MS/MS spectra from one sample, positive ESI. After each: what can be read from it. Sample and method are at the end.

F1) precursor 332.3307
91.054 / 4172 <C7H7+>
105.033 / 208
149.060 / 2052
240.268 / 2494 <C16H34N+ (loss of C7H8)>
332.331 / 10000 <precursor>
Identity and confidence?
The ion is C23H42N+. Class: Benzene and substituted derivatives. Estimated probability 1.00. Observed at 602 s.

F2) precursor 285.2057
79.054 / 471 <C6H7+>
81.070 / 963 <C6H9+>
92.049 / 544
93.070 / 625 <C7H9+>
95.085 / 1021 <C7H11+>
107.085 / 946 <C8H11+>
108.044 / 1215
109.065 / 859 <C7H9O+>
109.101 / 440 <C8H13+>
119.085 / 476 <C9H11+>
121.101 / 688 <C9H13+>
123.080 / 1339 <C8H11O+>
127.075 / 448 <C7H11O2+>
135.117 / 437 <C10H15+>
156.011 / 4209
159.969 / 430
249.185 / 7090 <C16H25O2+ (loss of 2 H2O)>
267.195 / 10000 <C16H27O3+ (loss of H2O)>
Identity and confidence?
The ion is C16H29O4+. Estimated probability 1.00. Observed at 612 s.

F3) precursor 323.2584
79.054 / 2783 <C6H7+>
81.070 / 6650 <C6H9+>
83.086 / 1726 <C6H11+>
93.070 / 5249 <C7H9+>
95.086 / 6621 <C7H11+>
105.070 / 1641 <C8H9+>
107.085 / 4128 <C8H11+>
109.101 / 5332 <C8H13+>
121.101 / 6094 <C9H13+>
123.117 / 1647 <C9H15+>
131.086 / 1744 <C10H11+>
133.101 / 2267 <C10H13+>
135.117 / 8506 <C10H15+>
149.133 / 5703 <C11H17+>
243.041 / 2788
287.237 / 1782 <C20H31O+ (loss of 2 H2O)>
295.189 / 2114
305.247 / 10000 <C20H33O2+ (loss of H2O)>
What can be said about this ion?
The ion is C20H35O3+. Estimated probability 1.00. Observed at 619 s.

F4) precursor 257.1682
81.070 / 1432 <C6H9+>
83.086 / 6006 <C6H11+>
87.026 / 713 <C4H7S+>
93.070 / 459 <C7H9+>
95.085 / 1670 <C7H11+>
97.101 / 10000 <C7H13+>
107.085 / 553 <C8H11+>
109.101 / 494 <C8H13+>
111.117 / 2612 <C8H15+>
121.101 / 965 <C9H13+>
163.148 / 1545 <C12H19+ (loss of CH6N2OS)>
181.159 / 550 <C12H21O+ (loss of CH4N2S)>
185.136 / 1603 <C11H21S+ (loss of C2H4N2O)>
211.169 / 626
212.147 / 5498 <C12H22NS+ (loss of CH3NO)>
222.131 / 563 <C13H20NS+ (loss of H2O + NH3)>
240.142 / 1444 <C13H22NOS+ (loss of NH3)>
257.170 / 1157 <precursor>
Which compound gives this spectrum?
The ion is C13H25N2OS+. Estimated probability 0.99. Observed at 625 s.

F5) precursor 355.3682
81.070 / 552 <C6H9+>
95.085 / 577 <C7H11+>
97.101 / 583 <C7H13+>
109.101 / 568 <C8H13+>
308.899 / 1031
338.341 / 10000 <C22H44NO+ (loss of NH3)>
355.369 / 6460 <precursor>
Best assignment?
Ion C22H47N2O+, likely [M+H]+ of C22H46N2O; structure open. Estimated probability 0.96. Observed at 607 s.

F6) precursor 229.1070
81.070 / 3339 <C6H9+>
83.086 / 4161 <C6H11+>
95.085 / 4800 <C7H11+>
97.101 / 4491 <C7H13+>
99.044 / 4143 <C5H7O2+>
109.101 / 5138 <C8H13+>
111.117 / 2337 <C8H15+>
119.086 / 2310 <C9H11+>
121.101 / 2936 <C9H13+>
127.039 / 4620 <C6H7O3+>
137.096 / 2747 <C9H13O+ (loss of C2H4O4)>
147.081 / 2955 <C10H11O+ (loss of CH6O4)>
155.107 / 2872 <C9H15O2+ (loss of C2H2O3)>
165.091 / 3248 <C10H13O2+ (loss of CH2O2 + H2O)>
175.148 / 2242
183.102 / 10000 <C10H15O3+ (loss of CH2O2)>
212.065 / 1388
229.108 / 2705 <precursor>
Identity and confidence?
Ion C11H17O5+, likely [M+H]+ of C11H16O5; structure open. Estimated probability 0.93. Observed at 619 s.

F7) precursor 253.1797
81.070 / 1337 <C6H9+>
93.070 / 1218 <C7H9+>
95.086 / 2094 <C7H11+>
97.065 / 1393 <C6H9O+>
107.086 / 1556 <C8H11+>
109.101 / 1573 <C8H13+>
119.086 / 2891 <C9H11+>
121.101 / 4048 <C9H13+>
133.101 / 4407 <C10H13+>
135.117 / 1257 <C10H15+>
147.117 / 1749 <C11H15+>
159.117 / 2888 <C12H15+ (loss of C3H10O3)>
173.133 / 1682 <C13H17+ (loss of C2H8O3)>
175.148 / 3167 <C13H19+ (loss of C2H6O3)>
179.107 / 1670 <C11H15O2+ (loss of C4H10O)>
199.148 / 2871 <C15H19+ (loss of 3 H2O)>
217.159 / 10000 <C15H21O+ (loss of 2 H2O)>
235.169 / 5918 <C15H23O2+ (loss of H2O)>
Identity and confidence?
Ion C15H25O3+, likely [M+H]+ of C15H24O3; structure open. Estimated probability 0.87. Observed at 611 s.

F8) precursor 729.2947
184.073 / 1103 <C9H12O4+•>
195.063 / 3579 <C8H12NaO4+>
213.073 / 961 <C8H14NaO5+>
281.099 / 5728 <C12H18NaO6+>
299.109 / 1152 <C12H20NaO7+>
367.136 / 3547 <C16H24NaO8+>
385.148 / 1148
453.173 / 1738
471.184 / 886
539.210 / 1162
557.219 / 587 <C24H38NaO13+>
625.245 / 652 <C28H42NaO14+>
643.257 / 404
729.294 / 10000 <precursor>
What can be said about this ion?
Ion C32H50NaO17+, likely [M+Na]+ of C32H50O17; structure open. Class: Carboxylic acids and derivatives. Estimated probability 0.99. Observed at 602 s.
Structure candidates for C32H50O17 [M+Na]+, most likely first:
- CC(O)CC(=O)OC(C)CC(=O)OC(C)CC(=O)OC(C)CC(=O)OC(C)CC(=O)OC(C)CC(=O)OC(C)CC(=O)OC(C)CC(=O)O (in silico): 0.23
- something else: 0.77

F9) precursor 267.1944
81.070 / 490 <C6H9+>
85.065 / 654 <C5H9O+>
91.054 / 10000 <C7H7+>
93.070 / 351
95.086 / 902 <C7H11+>
107.085 / 345
109.101 / 399
121.101 / 385
123.080 / 620 <C8H11O+>
137.096 / 1261 <C9H13O+>
147.117 / 425 <C11H15+>
148.076 / 1433
151.112 / 337
181.101 / 1148
209.117 / 360
226.123 / 7339
249.185 / 2227 <C16H25O2+ (loss of H2O)>
267.194 / 2817 <precursor>
Annotation?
The ion is C16H27O3+. Estimated probability 1.00. Observed at 615 s.

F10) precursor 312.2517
81.070 / 5093 <C6H9+>
83.086 / 2494 <C6H11+>
93.070 / 2324 <C7H9+>
95.086 / 3015 <C7H11+>
97.101 / 2174 <C7H13+>
107.086 / 2761 <C8H11+>
109.101 / 7100 <C8H13+>
121.101 / 1936 <C9H13+>
125.096 / 2469 <C8H13O+>
149.133 / 2097 <C11H17+>
155.106 / 3538 <C9H15O2+>
165.127 / 3633 <C11H17O+>
172.134 / 5996 <C9H18NO2+>
173.118 / 6387 <C9H17O3+>
277.216 / 10000 <C18H29O2+ (loss of H2O + NH3)>
294.244 / 3530 <C18H32NO2+ (loss of H2O)>
294.315 / 9282
295.226 / 4028 <C18H31O3+ (loss of NH3)>
Which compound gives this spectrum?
The ion is C18H34NO3+. Estimated probability 0.99. Observed at 600 s.

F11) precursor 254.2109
81.070 / 1779 <C6H9+>
83.086 / 1066 <C6H11+>
93.070 / 788 <C7H9+>
95.085 / 3054 <C7H11+>
97.101 / 922 <C7H13+>
107.086 / 902 <C8H11+>
109.101 / 2318 <C8H13+>
121.101 / 1510 <C9H13+>
124.112 / 746 <C8H14N+>
135.117 / 1478 <C10H15+>
138.128 / 1168 <C9H16N+>
149.133 / 644 <C11H17+>
152.143 / 1693 <C10H18N+>
166.159 / 955 <C11H20N+ (loss of C4H8O2)>
191.179 / 1353 <C14H23+ (loss of CH5NO2)>
208.206 / 3879 <C14H26N+ (loss of CH2O2)>
226.216 / 821 <C14H28NO+ (loss of CO)>
254.211 / 10000 <precursor>
What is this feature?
The ion is C15H28NO2+. Estimated probability 0.99. Observed at 606 s.

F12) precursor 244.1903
81.070 / 4902 <C6H9+>
83.086 / 6338 <C6H11+>
85.065 / 839 <C5H9O+>
91.054 / 1554 <C7H7+>
93.070 / 1500 <C7H9+>
95.085 / 2681 <C7H11+>
97.065 / 1108 <C6H9O+>
97.101 / 6074 <C7H13+>
107.085 / 3132 <C8H11+>
109.101 / 763 <C8H13+>
111.080 / 1451 <C7H11O+>
111.117 / 1083 <C8H15+>
121.101 / 3621 <C9H13+>
163.148 / 10000 <C12H19+ (loss of CH7NO3)>
181.159 / 8516 <C12H21O+ (loss of CH5NO2)>
186.149 / 2571 <C10H20NO2+ (loss of C3H6O)>
198.185 / 907 <C12H24NO+ (loss of CH2O2)>
244.191 / 1927 <precursor>
Identity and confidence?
The ion is C13H26NO3+. Estimated probability 1.00. Observed at 602 s.

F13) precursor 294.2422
79.054 / 2781 <C6H7+>
81.070 / 8428 <C6H9+>
91.054 / 4536 <C7H7+>
93.070 / 5972 <C7H9+>
95.085 / 9165 <C7H11+>
105.070 / 3586 <C8H9+>
107.085 / 3259 <C8H11+>
109.101 / 4973 <C8H13+>
119.086 / 5581 <C9H11+>
121.101 / 3728 <C9H13+>
133.101 / 8545 <C10H13+>
137.096 / 2725 <C9H13O+>
147.117 / 5938 <C11H15+>
193.159 / 3220 <C13H21O+>
231.211 / 5425 <C17H27+ (loss of CH5NO2)>
241.195 / 2644 <C18H25+ (loss of 2 H2O + NH3)>
259.205 / 6284 <C18H27O+ (loss of H2O + NH3)>
277.216 / 10000 <C18H29O2+ (loss of NH3)>
Which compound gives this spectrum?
The ion is C18H32NO2+. Estimated probability 0.96. Observed at 618 s.

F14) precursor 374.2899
81.070 / 589 <C6H9+>
83.086 / 515 <C6H11+>
88.039 / 2169 <C3H6NO2+>
95.086 / 660 <C7H11+>
97.101 / 530 <C7H13+>
98.984 / 685
106.050 / 10000 <C3H8NO3+>
107.086 / 318
121.101 / 320
135.117 / 314
255.252 / 315
356.279 / 983 <C20H38NO4+ (loss of H2O)>
Annotation?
Ion C20H40NO5+, likely [M+H]+ of C20H39NO5; structure open. Class: Carboxylic acids and derivatives. Estimated probability 0.98. Observed at 616 s.
Structure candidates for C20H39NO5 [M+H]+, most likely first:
- CCCCCCCCCCCCCCC(O)CC(=O)NC(CO)C(=O)O (in silico): 0.16
- something else: 0.84

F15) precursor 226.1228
91.054 / 10000 <C7H7+>
148.076 / 911 <C9H10NO+ (loss of C6H6)>
181.101 / 1092 <C14H13+ (loss of CH3NO)>
226.123 / 1624 <precursor>
Best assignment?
The ion is C15H16NO+. Estimated probability 1.00. Observed at 614 s.

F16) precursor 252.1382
91.054 / 10000 <C7H7+>
144.081 / 309
160.076 / 1094 <C10H10NO+ (loss of C7H8)>
181.101 / 535 <C14H13+ (loss of C3H5NO)>
252.138 / 4456 <precursor>
What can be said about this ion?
The ion is C17H18NO+. Estimated probability 1.00. Observed at 599 s.

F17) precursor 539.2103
195.063 / 3779 <C8H12NaO4+>
281.099 / 7119 <C12H18NaO6+>
367.136 / 4365 <C16H24NaO8+>
409.176 / 651
453.173 / 2810 <C20H30NaO10+ (loss of C4H6O2)>
539.210 / 10000 <precursor>
What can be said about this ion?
The ion is C24H36NaO12+. Estimated probability 1.00. Observed at 621 s.

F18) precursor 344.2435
81.070 / 1223 <C6H9+>
93.070 / 1372 <C7H9+>
95.085 / 1181 <C7H11+>
107.085 / 1056 <C8H11+>
109.101 / 918 <C8H13+>
121.101 / 2529 <C9H13+>
131.086 / 854 <C10H11+>
133.101 / 1137 <C10H13+>
135.117 / 1897 <C10H15+>
147.117 / 1196 <C11H15+>
175.112 / 975 <C12H15O+>
227.181 / 795 <C17H23+>
245.191 / 822 <C17H25O+ (loss of CH9NO4)>
255.175 / 1566 <C18H23O+ (loss of H11NO4)>
263.200 / 3918 <C17H27O2+ (loss of CH7NO3)>
273.185 / 6274 <C18H25O2+ (loss of H9NO3)>
291.195 / 10000 <C18H27O3+ (loss of 2 H2O + NH3)>
309.206 / 3489 <C18H29O4+ (loss of H2O + NH3)>
Identity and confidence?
Ion C18H34NO5+, likely [M+NH4]+ of C18H30O5; structure open. Estimated probability 0.97. Observed at 606 s.

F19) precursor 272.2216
81.070 / 658 <C6H9+>
83.086 / 499 <C6H11+>
95.085 / 1055 <C7H11+>
97.101 / 395
107.085 / 336
109.101 / 884 <C8H13+>
114.091 / 334
121.101 / 662 <C9H13+>
135.117 / 714 <C10H15+>
138.128 / 509 <C9H16N+>
152.143 / 630 <C10H18N+>
166.159 / 420 <C11H20N+>
191.179 / 737 <C14H23+ (loss of CH7NO3)>
208.206 / 1935 <C14H26N+ (loss of CH2O2 + H2O)>
209.190 / 438 <C14H25O+ (loss of CH5NO2)>
226.217 / 395
236.201 / 495 <C15H26NO+ (loss of 2 H2O)>
254.211 / 10000 <C15H28NO2+ (loss of H2O)>
What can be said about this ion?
Ion C15H30NO3+, likely [M+H]+ of C15H29NO3; structure open. Estimated probability 0.98. Observed at 606 s.
Structure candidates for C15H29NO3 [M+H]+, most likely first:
- 15-amino-15-oxopentadecanoic acid, NC(=O)CCCCCCCCCCCCCC(=O)O (in silico): 0.16
- something else: 0.84

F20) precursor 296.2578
79.054 / 3079 <C6H7+>
81.070 / 9102 <C6H9+>
83.086 / 3594 <C6H11+>
93.070 / 4287 <C7H9+>
95.085 / 10000 <C7H11+>
107.085 / 5181 <C8H11+>
109.101 / 5918 <C8H13+>
121.101 / 7427 <C9H13+>
131.086 / 3398 <C10H11+>
135.117 / 6714 <C10H15+>
145.101 / 3438 <C11H13+>
147.117 / 2861 <C11H15+>
149.096 / 3506 <C10H13O+>
177.164 / 5010 <C13H21+>
243.211 / 8447 <C18H27+ (loss of 2 H2O + NH3)>
261.221 / 7725 <C18H29O+ (loss of H2O + NH3)>
279.232 / 8916 <C18H31O2+ (loss of NH3)>
296.258 / 2864 <precursor>
Annotation?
The ion is C18H34NO2+. Estimated probability 1.00. Observed at 598 s.

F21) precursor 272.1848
109.101 / 914 <C8H13+>
139.075 / 573 <C8H11O2+>
149.132 / 434 <C11H17+>
151.148 / 546 <C11H19+>
156.011 / 396
167.143 / 387
195.138 / 10000 <C12H19O2+ (loss of C2H7NO2)>
226.253 / 1499
255.159 / 5366 <C14H23O4+ (loss of NH3)>
What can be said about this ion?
The ion is C14H26NO4+. Estimated probability 1.00. Observed at 600 s.

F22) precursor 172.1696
85.101 / 94 <C6H13+ (loss of C4H9NO)>
88.076 / 2135 <C4H10NO+ (loss of C6H12)>
95.085 / 66
100.076 / 85
102.091 / 1205 <C5H12NO+ (loss of C5H10)>
116.107 / 282 <C6H14NO+ (loss of C4H8)>
130.123 / 77
172.170 / 10000 <precursor>
What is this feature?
Ion C10H22NO+, likely [M+H]+ of C10H21NO; structure open. Estimated probability 1.00. Observed at 625 s.
Structure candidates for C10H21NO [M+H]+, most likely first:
- Decanamide, CCCCCCCCCC(N)=O: 0.20
- something else: 0.80

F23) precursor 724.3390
87.044 / 1737 <C4H7O2+>
155.070 / 10000 <C8H11O3+>
173.081 / 1364 <C8H13O4+>
191.091 / 403 <C8H15O5+>
241.107 / 1288 <C12H17O5+>
259.117 / 1621 <C12H19O6+>
277.127 / 378
345.154 / 1268 <C16H25O8+>
431.191 / 338
Best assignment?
Ion C32H54NO17+, likely [M+NH4]+ of C32H50O17; structure open. Class: Carboxylic acids and derivatives. Estimated probability 1.00. Observed at 602 s.
Structure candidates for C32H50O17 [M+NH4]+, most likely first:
- CC(O)CC(=O)OC(C)CC(=O)OC(C)CC(=O)OC(C)CC(=O)OC(C)CC(=O)OC(C)CC(=O)OC(C)CC(=O)OC(C)CC(=O)O (in silico): 0.24
- something else: 0.76

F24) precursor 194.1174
91.054 / 1383 <C7H7+>
107.049 / 378 <C7H7O+ (loss of C4H9NO)>
135.044 / 5176 <C8H7O2+ (loss of C3H9N)>
192.033 / 997
194.117 / 10000 <precursor>
Which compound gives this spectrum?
The ion is C11H16NO2+. Estimated probability 1.00. Observed at 614 s.

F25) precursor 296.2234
81.070 / 5742 <C6H9+>
83.086 / 2925 <C6H11+>
93.070 / 3184 <C7H9+>
95.085 / 4211 <C7H11+>
99.081 / 2915 <C6H11O+>
107.085 / 3945 <C8H11+>
109.101 / 2966 <C8H13+>
119.085 / 1824 <C9H11+>
121.101 / 4304 <C9H13+>
135.117 / 4099 <C10H15+>
141.127 / 2783 <C9H17O+>
149.023 / 3425
150.027 / 4194
261.185 / 2375 <C17H25O2+ (loss of H2O + NH3)>
261.221 / 2041
278.211 / 10000 <C17H28NO2+ (loss of H2O)>
279.195 / 5176 <C17H27O3+ (loss of NH3)>
279.230 / 3120
What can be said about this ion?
The ion is C17H30NO3+. Estimated probability 1.00. Observed at 616 s.

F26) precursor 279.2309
79.054 / 2126 <C6H7+>
81.070 / 9927 <C6H9+>
83.086 / 1827 <C6H11+>
85.101 / 3804 <C6H13+>
93.070 / 3357 <C7H9+>
95.085 / 10000 <C7H11+>
107.085 / 3481 <C8H11+>
109.101 / 5405 <C8H13+>
113.096 / 3716 <C7H13O+>
121.101 / 3704 <C9H13+>
123.117 / 2369 <C9H15+>
133.101 / 3176 <C10H13+>
135.117 / 3816 <C10H15+>
149.132 / 1871 <C11H17+>
237.175 / 3811
243.211 / 1495 <C18H27+ (loss of 2 H2O)>
261.220 / 1993 <C18H29O+ (loss of H2O)>
279.231 / 8315 <precursor>
Annotation?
The ion is C18H31O2+. Class: Fatty Acyls. Estimated probability 1.00. Observed at 608 s.

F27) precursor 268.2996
80.948 / 65
81.070 / 84 <C6H9+>
83.086 / 1818 <C6H11+>
85.101 / 264 <C6H13+>
95.085 / 102 <C7H11+>
96.995 / 73
97.101 / 1366 <C7H13+>
111.117 / 375 <C8H15+>
136.061 / 91
166.123 / 223
194.117 / 69
198.784 / 57
212.128 / 71
222.186 / 98
250.180 / 418
251.165 / 85
268.299 / 10000 <precursor>
What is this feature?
The ion is C18H38N+. Estimated probability 1.00. Observed at 604 s.

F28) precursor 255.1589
125.023 / 2484 <C6H5O3+>
125.096 / 469 <C8H13O+>
143.034 / 1318 <C6H7O4+>
153.091 / 1111 <C9H13O2+>
167.143 / 627 <C11H19O+ (loss of C3H4O3)>
181.086 / 7266 <C10H13O3+ (loss of C4H10O)>
199.096 / 10000 <C10H15O4+ (loss of C4H8)>
209.153 / 421 <C13H21O2+ (loss of CH2O2)>
237.148 / 737 <C14H21O3+ (loss of H2O)>
255.159 / 2124 <precursor>
Annotation?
Ion C14H23O4+, likely [M+H]+ of C14H22O4; structure open. Estimated probability 0.97. Observed at 617 s.
Structure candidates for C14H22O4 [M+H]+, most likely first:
- dibutyl hex-3-ynedioate, CCCCOC(=O)CC#CCC(=O)OCCCC: 0.06
- dibutyl 2,3-dimethylidenebutanedioate, C=C(C(=C)C(=O)OCCCC)C(=O)OCCCC: 0.05
- something else: 0.89

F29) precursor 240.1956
83.049 / 1056 <C5H7O+>
91.054 / 732 <C7H7+>
111.044 / 9204 <C6H7O2+>
130.159 / 10000 <C8H20N+>
166.086 / 400
198.185 / 1179 <C12H24NO+ (loss of C2H2O)>
240.196 / 1184 <precursor>
Annotation?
Ion C14H26NO2+, likely [M+H]+ of C14H25NO2; structure open. Estimated probability 0.91. Observed at 618 s.
Structure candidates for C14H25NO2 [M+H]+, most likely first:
- [5-[(octylamino)methyl]furan-2-yl]methanol, CCCCCCCCNCc1ccc(CO)o1: 0.45
- [5-[(dibutylamino)methyl]furan-2-yl]methanol, CCCCN(CCCC)Cc1ccc(CO)o1: 0.24
- [5-[[bis(2-methylpropyl)amino]methyl]furan-2-yl]methanol, CC(C)CN(Cc1ccc(CO)o1)CC(C)C: 0.04
- something else: 0.27
